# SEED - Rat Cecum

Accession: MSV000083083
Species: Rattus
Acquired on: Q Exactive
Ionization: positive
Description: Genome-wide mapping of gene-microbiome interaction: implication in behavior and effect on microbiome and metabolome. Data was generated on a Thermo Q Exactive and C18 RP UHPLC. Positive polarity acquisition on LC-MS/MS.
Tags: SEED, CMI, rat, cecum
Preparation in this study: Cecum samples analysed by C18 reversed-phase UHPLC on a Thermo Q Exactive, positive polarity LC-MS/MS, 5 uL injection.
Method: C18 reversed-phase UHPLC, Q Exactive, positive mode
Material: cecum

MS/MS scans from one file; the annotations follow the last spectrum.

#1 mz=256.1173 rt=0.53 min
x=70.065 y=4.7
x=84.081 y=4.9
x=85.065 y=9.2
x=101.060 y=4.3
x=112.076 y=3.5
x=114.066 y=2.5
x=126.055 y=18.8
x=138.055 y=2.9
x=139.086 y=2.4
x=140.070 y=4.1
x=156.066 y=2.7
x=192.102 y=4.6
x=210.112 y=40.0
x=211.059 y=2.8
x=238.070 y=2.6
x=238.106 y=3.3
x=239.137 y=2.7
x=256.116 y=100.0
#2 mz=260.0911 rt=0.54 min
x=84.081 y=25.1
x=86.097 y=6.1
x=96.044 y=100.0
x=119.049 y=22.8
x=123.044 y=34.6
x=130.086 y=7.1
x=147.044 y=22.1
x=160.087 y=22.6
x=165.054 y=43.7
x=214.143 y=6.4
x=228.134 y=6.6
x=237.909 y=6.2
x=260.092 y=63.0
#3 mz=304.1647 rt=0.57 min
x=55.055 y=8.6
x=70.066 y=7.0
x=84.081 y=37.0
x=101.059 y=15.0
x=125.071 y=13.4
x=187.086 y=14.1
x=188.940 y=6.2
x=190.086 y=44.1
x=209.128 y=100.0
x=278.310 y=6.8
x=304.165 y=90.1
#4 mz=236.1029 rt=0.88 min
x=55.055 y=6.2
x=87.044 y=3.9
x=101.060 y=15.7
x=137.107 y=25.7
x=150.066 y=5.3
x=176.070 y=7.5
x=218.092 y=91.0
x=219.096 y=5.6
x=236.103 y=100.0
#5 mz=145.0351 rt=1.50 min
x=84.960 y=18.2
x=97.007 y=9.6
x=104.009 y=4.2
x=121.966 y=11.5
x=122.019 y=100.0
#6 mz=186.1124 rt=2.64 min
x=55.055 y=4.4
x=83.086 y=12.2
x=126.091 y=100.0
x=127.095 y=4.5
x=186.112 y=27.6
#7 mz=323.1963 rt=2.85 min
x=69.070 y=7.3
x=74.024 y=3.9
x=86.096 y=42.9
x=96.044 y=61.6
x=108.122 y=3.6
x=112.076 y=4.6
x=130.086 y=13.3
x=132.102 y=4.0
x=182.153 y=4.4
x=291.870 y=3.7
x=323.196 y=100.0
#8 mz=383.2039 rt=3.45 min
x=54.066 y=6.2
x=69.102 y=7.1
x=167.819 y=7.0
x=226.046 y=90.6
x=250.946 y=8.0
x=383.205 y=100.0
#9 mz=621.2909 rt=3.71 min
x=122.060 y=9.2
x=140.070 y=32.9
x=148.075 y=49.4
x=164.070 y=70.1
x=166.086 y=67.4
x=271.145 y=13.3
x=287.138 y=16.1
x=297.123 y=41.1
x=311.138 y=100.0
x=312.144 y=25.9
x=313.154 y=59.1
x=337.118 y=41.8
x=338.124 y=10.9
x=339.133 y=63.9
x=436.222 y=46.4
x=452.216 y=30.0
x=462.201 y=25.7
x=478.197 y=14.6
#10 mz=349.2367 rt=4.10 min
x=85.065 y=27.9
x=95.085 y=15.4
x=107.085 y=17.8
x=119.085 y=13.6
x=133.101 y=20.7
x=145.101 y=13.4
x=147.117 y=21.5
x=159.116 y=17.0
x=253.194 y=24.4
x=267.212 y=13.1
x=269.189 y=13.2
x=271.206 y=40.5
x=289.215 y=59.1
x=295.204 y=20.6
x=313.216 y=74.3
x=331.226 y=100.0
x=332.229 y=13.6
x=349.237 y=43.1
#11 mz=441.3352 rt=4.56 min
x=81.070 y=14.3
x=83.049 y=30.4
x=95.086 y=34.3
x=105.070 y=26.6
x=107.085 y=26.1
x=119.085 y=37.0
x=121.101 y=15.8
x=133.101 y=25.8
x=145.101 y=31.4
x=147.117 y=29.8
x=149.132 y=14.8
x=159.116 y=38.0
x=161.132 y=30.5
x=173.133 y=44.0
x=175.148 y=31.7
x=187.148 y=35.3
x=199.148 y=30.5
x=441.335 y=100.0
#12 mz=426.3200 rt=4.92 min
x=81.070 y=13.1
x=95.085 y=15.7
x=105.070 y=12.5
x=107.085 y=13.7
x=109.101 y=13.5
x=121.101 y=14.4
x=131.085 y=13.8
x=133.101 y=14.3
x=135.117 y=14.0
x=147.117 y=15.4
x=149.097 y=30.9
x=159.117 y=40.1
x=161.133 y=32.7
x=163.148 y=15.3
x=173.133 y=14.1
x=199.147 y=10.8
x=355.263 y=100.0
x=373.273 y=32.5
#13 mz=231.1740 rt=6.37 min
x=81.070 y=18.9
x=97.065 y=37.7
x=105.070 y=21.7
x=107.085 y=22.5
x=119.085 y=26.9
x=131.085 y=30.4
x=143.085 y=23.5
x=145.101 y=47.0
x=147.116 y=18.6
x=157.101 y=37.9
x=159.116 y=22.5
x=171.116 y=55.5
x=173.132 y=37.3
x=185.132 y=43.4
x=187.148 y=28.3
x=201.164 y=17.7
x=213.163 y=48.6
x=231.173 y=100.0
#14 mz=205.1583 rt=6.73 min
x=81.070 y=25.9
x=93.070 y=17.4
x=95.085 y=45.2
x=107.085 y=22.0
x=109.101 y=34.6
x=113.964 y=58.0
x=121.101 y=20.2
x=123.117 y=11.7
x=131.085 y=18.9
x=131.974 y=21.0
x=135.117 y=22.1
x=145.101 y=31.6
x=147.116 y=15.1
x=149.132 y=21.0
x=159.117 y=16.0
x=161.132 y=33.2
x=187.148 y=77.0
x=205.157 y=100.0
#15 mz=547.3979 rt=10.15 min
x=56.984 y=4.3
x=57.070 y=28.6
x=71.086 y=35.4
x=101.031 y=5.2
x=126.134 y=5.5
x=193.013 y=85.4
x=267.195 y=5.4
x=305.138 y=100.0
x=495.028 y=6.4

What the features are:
1 (256.1173): Ion C12H18NO5+, likely [M+H]+ of C12H17NO5; structure open. Estimated probability 0.94.
Annotated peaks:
- m/z 70.065 C4H8N+
- m/z 84.081 C5H10N+
- m/z 85.065 C5H9O+
- m/z 101.060 C5H9O2+
- m/z 112.076 C6H10NO+
- m/z 126.055 C6H8NO2+
- m/z 138.055 C7H8NO2+
- m/z 140.070 C7H10NO2+
- m/z 156.066 C7H10NO3+
- m/z 192.102 C11H14NO2+ loss of CH2O2 + H2O
- m/z 210.112 C11H16NO3+ loss of CH2O2
- m/z 211.059 C10H11O5+ loss of C2H7N
- m/z 238.106 C12H16NO4+ loss of H2O
- m/z 256.116 C12H18NO5+ (precursor)
2 (260.0911): Ion C14H14NO4+, likely [M]+ of C14H14NO4; structure open. Estimated probability 0.89.
Ranked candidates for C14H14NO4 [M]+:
- O=C(O)C(Cc1ccc(O)cc1)[n+]1cccc(O)c1 (in silico), p=0.22
- not listed, p=0.78
Annotated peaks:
- m/z 96.044 C5H6NO+
- m/z 119.049 C8H7O+
- m/z 123.044 C7H7O2+
- m/z 147.044 C9H7O2+
- m/z 165.054 C9H9O3+ loss of C5H5NO
- m/z 260.092 C14H14NO4+ (precursor)
3 (304.1647): Tentative composition C16H22N3O3+. Another ion of the same compound would help confirm this. Estimated probability 0.56.
Annotated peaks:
- m/z 55.055 C4H7+
- m/z 70.066 C4H8N+
- m/z 84.081 C5H10N+
- m/z 101.059 C5H9O2+
- m/z 125.071 C6H9N2O+
- m/z 187.086 C11H11N2O+
- m/z 190.086 C11H12NO2+
- m/z 209.128 C11H17N2O2+ loss of C5H5NO
- m/z 304.165 C16H22N3O3+ (precursor)
4 (236.1029): Ion C11H14N3O3+, likely [M+H]+ of C11H13N3O3; structure open. Estimated probability 0.85.
Ranked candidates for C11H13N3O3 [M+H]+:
- 4-[(2-oxo-1,3-dihydrobenzimidazol-5-yl)amino]butanoic acid, O=C(O)CCCNc1ccc2[nH]c(=O)[nH]c2c1, p=0.37
- not listed, p=0.63
Annotated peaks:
- m/z 55.055 C4H7+
- m/z 87.044 C4H7O2+
- m/z 101.060 C5H9O2+
- m/z 137.107 C8H13N2+ loss of C3HNO3
- m/z 150.066 C7H8N3O+ loss of C4H6O2
- m/z 176.070 C10H10NO2+ loss of CH4N2O
- m/z 218.092 C11H12N3O2+ loss of H2O
- m/z 236.103 C11H14N3O3+ (precursor)
5 (145.0351): Unknown.
6 (186.1124): Ion formula C9H16NO3+; adduct and structure open. Estimated probability 0.99.
Annotated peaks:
- m/z 55.055 C4H7+
- m/z 83.086 C6H11+
- m/z 126.091 C7H12NO+ loss of C2H4O2
- m/z 186.112 C9H16NO3+ (precursor)
7 (323.1963): Ion formula C17H27N2O4+; adduct and structure open. Estimated probability 0.98.
Annotated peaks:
- m/z 69.070 C5H9+
- m/z 74.024 C2H4NO2+
- m/z 86.096 C5H12N+
- m/z 96.044 C5H6NO+
- m/z 112.076 C6H10NO+
- m/z 130.086 C6H12NO2+
- m/z 132.102 C6H14NO2+
- m/z 182.153 C11H20NO+
- m/z 323.196 C17H27N2O4+ (precursor)
8 (383.2039): No confident match or formula.
9 (621.2909): Ion C33H41N4O8+, likely [M+H]+ of C33H40N4O8; structure open. Likely class: Tetrapyrroles and derivatives.
Annotated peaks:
- m/z 122.060 C7H8NO+
- m/z 140.070 C7H10NO2+
- m/z 148.075 C9H10NO+
- m/z 164.070 C9H10NO2+
- m/z 166.086 C9H12NO2+
- m/z 271.145 C16H19N2O2+
- m/z 287.138 C16H19N2O3+
- m/z 297.123 C17H17N2O3+
- m/z 311.138 C18H19N2O3+
- m/z 313.154 C18H21N2O3+
- m/z 337.118 C19H17N2O4+
- m/z 339.133 C19H19N2O4+
- m/z 436.222 C25H30N3O4+
- m/z 452.216 C22H32N2O8+•
- m/z 462.201 C26H28N3O5+
- m/z 478.197 C26H28N3O6+
10 (349.2367): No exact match. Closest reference: Prostaglandin E2, CCCCCC(O)C=CC1C(O)CC(=O)C1CC=CCCCC(=O)O ([M+H-H2O]+ 335.2217), shifted by +14.0157 (+CH2). That gives C21H33O4+. The scaffold is a hypothesis.
Annotated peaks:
- m/z 95.085 C7H11+
- m/z 107.085 C8H11+
- m/z 119.085 C9H11+
- m/z 133.101 C10H13+
- m/z 145.101 C11H13+
- m/z 147.117 C11H15+
- m/z 159.116 C12H15+
- m/z 253.194 C19H25+ loss of C2H8O4
- m/z 269.189 C19H25O+ loss of C2H8O3
- m/z 271.206 C19H27O+ loss of C2H6O3
- m/z 289.215 C19H29O2+ loss of C2H4O2
- m/z 295.204 C21H27O+ loss of 3 H2O
- m/z 313.216 C21H29O2+ loss of 2 H2O
- m/z 331.226 C21H31O3+ loss of H2O
- m/z 349.237 C21H33O4+ (precursor)
11 (441.3352): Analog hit: 9-acetyl-17-hydroxy-10,14-dimethyl-20-oxahexacyclo[11.9.0.0<2,10>.0<4,9>.0<14, 19>.0<19,21>]docosane | CC(=O)C12CCCCC1CC1C3CC4OC45CC(O)CCC5(C)C3CCC12C | [M+H]+ | delta +54.0470 | +C4H6. That gives C29H44O3 ([M+H]+). The scaffold is a hypothesis.
Annotated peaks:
- m/z 81.070 C6H9+
- m/z 95.086 C7H11+
- m/z 105.070 C8H9+
- m/z 107.085 C8H11+
- m/z 119.085 C9H11+
- m/z 121.101 C9H13+
- m/z 133.101 C10H13+
- m/z 145.101 C11H13+
- m/z 147.117 C11H15+
- m/z 149.132 C11H17+
- m/z 159.116 C12H15+
- m/z 161.132 C12H17+
- m/z 173.133 C13H17+
- m/z 175.148 C13H19+
- m/z 187.148 C14H19+
- m/z 199.148 C15H19+
- m/z 441.335 C29H45O3+ (precursor)
12 (426.3200): Ion C24H44NO5+, likely [M+NH4]+ of C24H40O5; structure open.
Ranked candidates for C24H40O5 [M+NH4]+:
- CC(CCC(=O)O)C1CCC2C3CCC4CCC(O)C(O)(O)C4(C)C3CCC12C, p=0.07
- Muricholic acid, CC(CCC(=O)O)C1CCC2C3C(O)C(O)C4CC(O)CCC4(C)C3CCC12C, p=0.06
- 3beta,5alpha,6beta-Trihydroxycholan-24-oic Acid, CC(CCC(=O)O)C1CCC2C3CC(O)C4(O)CC(O)CCC4(C)C3CCC12C, p=0.06
- CC(CCC(=O)O)C1CCC2C3C(O)CC4CC(O)CCC4(C)C3C(O)CC12C, p=0.04
- 3a,4b,7a-trihydroxy-5b-cholanoic acid, CC(CCC(=O)O)C1CCC2C3C(O)CC4C(O)C(O)CCC4(C)C3CCC12C, p=0.03
- not listed, p=0.74
Annotated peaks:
- m/z 81.070 C6H9+
- m/z 95.085 C7H11+
- m/z 105.070 C8H9+
- m/z 107.085 C8H11+
- m/z 109.101 C8H13+
- m/z 121.101 C9H13+
- m/z 131.085 C10H11+
- m/z 133.101 C10H13+
- m/z 135.117 C10H15+
- m/z 147.117 C11H15+
- m/z 149.097 C10H13O+
- m/z 159.117 C12H15+
- m/z 161.133 C12H17+
- m/z 163.148 C12H19+
- m/z 173.133 C13H17+
- m/z 199.147 C15H19+
- m/z 355.263 C24H35O2+ loss of H9NO3
- m/z 373.273 C24H37O3+ loss of 2 H2O + NH3
13 (231.1740): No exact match. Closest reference: 5-hydroxyculmorin, CC1(C)C(O)CCC2(C)C3C(O)CC2(C)C(O)C31 ([M+H-2H2O]+ 219.1743), shifted by +12.0000 (+C). Ion formula C16H23O+. The scaffold is a hypothesis.
Annotated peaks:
- m/z 81.070 C6H9+
- m/z 97.065 C6H9O+
- m/z 105.070 C8H9+
- m/z 107.085 C8H11+
- m/z 119.085 C9H11+
- m/z 131.085 C10H11+
- m/z 143.085 C11H11+ loss of C5H12O
- m/z 145.101 C11H13+ loss of C5H10O
- m/z 147.116 C11H15+ loss of C5H8O
- m/z 157.101 C12H13+ loss of C4H10O
- m/z 159.116 C12H15+ loss of C4H8O
- m/z 171.116 C13H15+ loss of C3H8O
- m/z 173.132 C13H17+ loss of C3H6O
- m/z 185.132 C14H17+ loss of C2H6O
- m/z 187.148 C14H19+ loss of C2H4O
- m/z 201.164 C15H21+ loss of CH2O
- m/z 213.163 C16H21+ loss of H2O
- m/z 231.173 C16H23O+ (precursor)
14 (205.1583): Ion formula C14H21O+; adduct and structure open.
Annotated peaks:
- m/z 81.070 C6H9+
- m/z 93.070 C7H9+
- m/z 95.085 C7H11+
- m/z 107.085 C8H11+ loss of C6H10O
- m/z 109.101 C8H13+ loss of C6H8O
- m/z 121.101 C9H13+ loss of C5H8O
- m/z 123.117 C9H15+ loss of C5H6O
- m/z 131.085 C10H11+ loss of C4H10O
- m/z 135.117 C10H15+ loss of C4H6O
- m/z 145.101 C11H13+ loss of C3H8O
- m/z 147.116 C11H15+ loss of C3H6O
- m/z 149.132 C11H17+ loss of C3H4O
- m/z 159.117 C12H15+ loss of C2H6O
- m/z 161.132 C12H17+ loss of C2H4O
- m/z 187.148 C14H19+ loss of H2O
- m/z 205.157 C14H21O+ (precursor)
15 (547.3979): Ion formula C33H55O6+; adduct and structure open. Likely class: Benzene and substituted derivatives.
Annotated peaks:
- m/z 57.070 C4H9+
- m/z 71.086 C5H11+
- m/z 193.013 C9H5O5+
- m/z 267.195 C16H27O3+
- m/z 305.138 C17H21O5+
